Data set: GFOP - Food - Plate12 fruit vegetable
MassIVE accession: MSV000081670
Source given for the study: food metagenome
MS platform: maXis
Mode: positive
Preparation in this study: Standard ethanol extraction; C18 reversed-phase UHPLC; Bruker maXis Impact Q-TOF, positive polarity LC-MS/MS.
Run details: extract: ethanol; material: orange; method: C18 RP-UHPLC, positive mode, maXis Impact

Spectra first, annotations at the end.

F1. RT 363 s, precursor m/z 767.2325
**big peaks, above 30% of base peak** 395.1106
**mid-size peaks, 5-30%** 396.1140, 380.0872, 578.1620, 365.0634 [C18H14NaO7+], 578.6641, 386.0836
**small peaks, below 5%** 397.1164, 563.1392, 579.1658
F2. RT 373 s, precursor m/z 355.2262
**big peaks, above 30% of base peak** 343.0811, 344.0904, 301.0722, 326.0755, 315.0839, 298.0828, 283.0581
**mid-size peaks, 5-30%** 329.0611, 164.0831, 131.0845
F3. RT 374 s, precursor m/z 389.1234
**big peaks, above 30% of base peak** 389.1233 [C20H21O8+ (precursor)], 331.0815 [C17H15O7+ (loss of C3H6O)], 356.0890 [C19H16O7+•], 359.0765 [C18H15O8+ (loss of C2H6)], 373.0919 [C19H17O8+ (loss of CH4)]
**mid-size peaks, 5-30%** 313.0710 [C17H13O6+ (loss of C3H8O2)], 374.0984 [C19H18O8+•], 325.0705 [C18H13O6+ (loss of C2H8O2)], 332.0849, 341.0654 [C18H13O7+ (loss of C2H8O)]
F4. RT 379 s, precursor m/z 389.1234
**big peaks, above 30% of base peak** 359.0763 [C18H15O8+ (loss of C2H6)], 389.1234 [C20H21O8+ (precursor)], 341.0657 [C18H13O7+ (loss of C2H8O)]
**mid-size peaks, 5-30%** 360.0795, 374.0990 [C19H18O8+•], 373.0922 [C19H17O8+ (loss of CH4)], 342.0692, 356.0889, 328.0942
**small peaks, below 5%** 197.0078 [C8H5O6+ (loss of C12H16O2)]
F5. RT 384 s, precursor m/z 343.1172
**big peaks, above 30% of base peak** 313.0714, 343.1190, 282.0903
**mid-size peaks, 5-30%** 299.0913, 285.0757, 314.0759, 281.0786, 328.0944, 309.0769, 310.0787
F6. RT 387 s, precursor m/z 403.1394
**big peaks, above 30% of base peak** 373.0924 [C19H17O8+ (loss of C2H6)], 241.0707 [C11H13O6+ (loss of C10H10O2)]
**mid-size peaks, 5-30%** 403.1391 [C21H23O8+ (precursor)], 226.0482, 374.0959, 211.0258, 388.1143 [C20H20O8+•], 183.0268, 327.0835, 355.0812 [C19H15O7+ (loss of C2H8O)]
F7. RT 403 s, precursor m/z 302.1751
**big peaks, above 30% of base peak** 178.0497 [C9H8NO3+ (loss of C9H16)], 135.0439 [C8H7O2+ (loss of C10H17NO)]
**mid-size peaks, 5-30%** 134.0355 [C8H6O2+•], 133.0279 [C8H5O2+ (loss of C10H19NO)], 257.1529 [C17H21O2+ (loss of CH3NO)], 179.0530, 175.0747 [C11H11O2+ (loss of C7H13NO)], 189.0905 [C12H13O2+ (loss of C6H11NO)], 107.0495 [C7H7O+ (loss of C11H17NO2)], 192.0675
F8. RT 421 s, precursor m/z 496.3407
**big peaks, above 30% of base peak** 184.0733 [C5H15NO4P+]
**mid-size peaks, 5-30%** 496.3412 [C24H51NO7P+ (precursor)], 104.1075 [C5H14NO+]
**small peaks, below 5%** 185.0754, 124.9991 [C2H6O4P+], 478.3296 [C24H49NO6P+ (loss of H2O)], 313.2759, 86.0970 [C5H12N+], 258.1088

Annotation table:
F1 (767.2325): Ion formula C40H40NaO14+; adduct and structure open. Confidence 1.00.
F2 (355.2262): Unknown.
F3 (389.1234): Artemetin, C20H20O8, [M+H]+, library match (level 2). SMILES COc1ccc(-c2oc3cc(OC)c(OC)c(O)c3c(=O)c2OC)cc1OC
F4 (389.1234): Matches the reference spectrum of 5-Demethylnobiletin. Formula C20H20O8, ion [M+H]+, structure COc1ccc(-c2cc(=O)c3c(O)c(OC)c(OC)c(OC)c3o2)cc1OC.
F5 (343.1172): No confident match or formula.
F6 (403.1394): Likely formula C21H22O8 ([M+H]+, ion C21H23O8+).
Possible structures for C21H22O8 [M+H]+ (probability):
  0.07 2-(2,6-dimethoxyphenyl)-5,6,7,8-tetramethoxychromen-4-one, COc1cccc(OC)c1-c1cc(=O)c2c(OC)c(OC)c(OC)c(OC)c2o1
  0.06 COc1ccc(OC)c(-c2cc(=O)c3c(OC)c(OC)c(OC)c(OC)c3o2)c1
  0.04 Nobiletin, COc1ccc(-c2cc(=O)c3c(OC)c(OC)c(OC)c(OC)c3o2)cc1OC
  0.83 something else
F7 (302.1751): Likely formula C18H23NO3 ([M+H]+, ion C18H24NO3+). Likely class: Prenol lipids. Confidence 0.98.
F8 (496.3407): LPC 16:0, C24H50NO7P, [M+H]+; lysophosphatidylcholine by its class-specific fragments. The spectrum gives chain length, not branching or attachment site.
